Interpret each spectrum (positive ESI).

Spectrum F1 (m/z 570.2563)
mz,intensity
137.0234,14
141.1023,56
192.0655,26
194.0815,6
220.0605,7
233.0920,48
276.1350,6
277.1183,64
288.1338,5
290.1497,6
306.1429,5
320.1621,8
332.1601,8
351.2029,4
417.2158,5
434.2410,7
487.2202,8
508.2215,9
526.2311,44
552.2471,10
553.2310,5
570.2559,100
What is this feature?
The ion is C28H36N5O8+. RT = 456 s.
Peak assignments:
- 137.0234 C7H5O3+
- 141.1023 C7H13N2O+
- 192.0655 C10H10NO3+
- 194.0815 C10H12NO3+
- 220.0605 C11H10NO4+
- 233.0920 C12H13N2O3+
- 276.1350 C14H18N3O3+
- 277.1183 C14H17N2O4+
- 288.1338 C15H18N3O3+
- 290.1497 C15H20N3O3+
- 332.1601 C17H22N3O4+
- 434.2410 C21H32N5O5+
- 487.2202 C24H31N4O7+ loss of C4H5NO
- 526.2311 C26H32N5O7+ loss of C2H4O
- 552.2471 C28H34N5O7+ loss of H2O
- 553.2310 C28H33N4O8+ loss of NH3
- 570.2559 C28H36N5O8+ (precursor)

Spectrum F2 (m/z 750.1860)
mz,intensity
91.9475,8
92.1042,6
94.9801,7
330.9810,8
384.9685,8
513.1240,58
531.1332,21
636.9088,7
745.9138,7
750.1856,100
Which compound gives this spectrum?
No annotation. RT = 444 s

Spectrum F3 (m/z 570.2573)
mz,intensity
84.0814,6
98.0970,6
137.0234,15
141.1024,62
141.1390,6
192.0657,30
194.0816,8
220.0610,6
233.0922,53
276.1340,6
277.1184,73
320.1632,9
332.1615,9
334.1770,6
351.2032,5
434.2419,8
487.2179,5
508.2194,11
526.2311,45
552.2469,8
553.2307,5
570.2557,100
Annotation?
The ion is C28H36N5O8+. RT = 443 s.
Peak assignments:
- 84.0814 C5H10N+
- 98.0970 C6H12N+
- 137.0234 C7H5O3+
- 141.1024 C7H13N2O+
- 141.1390 C8H17N2+
- 192.0657 C10H10NO3+
- 194.0816 C10H12NO3+
- 220.0610 C11H10NO4+
- 233.0922 C12H13N2O3+
- 276.1340 C14H18N3O3+
- 277.1184 C14H17N2O4+
- 332.1615 C17H22N3O4+
- 334.1770 C17H24N3O4+
- 487.2179 C24H31N4O7+ loss of C4H5NO
- 508.2194 C26H30N5O6+ loss of C2H6O2
- 526.2311 C26H32N5O7+ loss of C2H4O
- 552.2469 C28H34N5O7+ loss of H2O
- 553.2307 C28H33N4O8+ loss of NH3
- 570.2557 C28H36N5O8+ (precursor)

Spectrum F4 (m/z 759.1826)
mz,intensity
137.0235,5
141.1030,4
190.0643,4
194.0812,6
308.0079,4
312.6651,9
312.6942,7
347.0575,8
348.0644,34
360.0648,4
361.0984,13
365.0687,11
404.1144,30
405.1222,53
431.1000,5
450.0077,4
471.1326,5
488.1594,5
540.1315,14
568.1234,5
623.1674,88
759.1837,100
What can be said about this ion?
Unassigned. RT = 434 s

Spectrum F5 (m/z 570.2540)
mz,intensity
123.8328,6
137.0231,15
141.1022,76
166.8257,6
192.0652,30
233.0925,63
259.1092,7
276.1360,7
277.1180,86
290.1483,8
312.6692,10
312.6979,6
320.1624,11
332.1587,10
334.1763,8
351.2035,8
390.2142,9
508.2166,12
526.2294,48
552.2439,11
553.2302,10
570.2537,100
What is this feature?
The ion is C28H36N5O8+. RT = 458 s.
Peak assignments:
- 137.0231 C7H5O3+
- 141.1022 C7H13N2O+
- 192.0652 C10H10NO3+
- 233.0925 C12H13N2O3+
- 259.1092 C14H15N2O3+
- 277.1180 C14H17N2O4+
- 332.1587 C14H24N2O7+•
- 334.1763 C17H24N3O4+
- 351.2035 C17H27N4O4+
- 526.2294 C26H32N5O7+ loss of C2H4O
- 552.2439 C28H34N5O7+ loss of H2O
- 553.2302 C28H33N4O8+ loss of NH3
- 570.2537 C28H36N5O8+ (precursor)

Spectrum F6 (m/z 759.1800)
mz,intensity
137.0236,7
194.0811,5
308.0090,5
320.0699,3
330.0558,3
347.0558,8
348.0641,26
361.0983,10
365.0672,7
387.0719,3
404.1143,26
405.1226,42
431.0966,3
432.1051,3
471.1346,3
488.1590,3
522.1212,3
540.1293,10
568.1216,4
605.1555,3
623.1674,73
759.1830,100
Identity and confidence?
Not annotated. RT = 447 s

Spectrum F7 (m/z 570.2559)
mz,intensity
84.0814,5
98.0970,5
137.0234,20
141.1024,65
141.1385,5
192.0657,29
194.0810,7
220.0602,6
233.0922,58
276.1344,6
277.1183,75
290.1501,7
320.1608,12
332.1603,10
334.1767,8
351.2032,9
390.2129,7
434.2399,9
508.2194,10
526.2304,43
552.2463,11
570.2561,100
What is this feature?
The ion is C28H36N5O8+. RT = 451 s.
Peak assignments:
- 84.0814 C5H10N+
- 98.0970 C6H12N+
- 137.0234 C7H5O3+
- 141.1024 C7H13N2O+
- 141.1385 C8H17N2+
- 192.0657 C10H10NO3+
- 194.0810 C10H12NO3+
- 220.0602 C11H10NO4+
- 233.0922 C12H13N2O3+
- 276.1344 C14H18N3O3+
- 277.1183 C14H17N2O4+
- 290.1501 C15H20N3O3+
- 320.1608 C16H22N3O4+
- 332.1603 C17H22N3O4+
- 334.1767 C17H24N3O4+
- 434.2399 C21H32N5O5+
- 508.2194 C26H30N5O6+ loss of C2H6O2
- 526.2304 C26H32N5O7+ loss of C2H4O
- 552.2463 C28H34N5O7+ loss of H2O
- 570.2561 C28H36N5O8+ (precursor)

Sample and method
Instrument: Q Exactive
This injection: dose: 100 uM iron; material: siderophore standard mixture; run type: standard
Study: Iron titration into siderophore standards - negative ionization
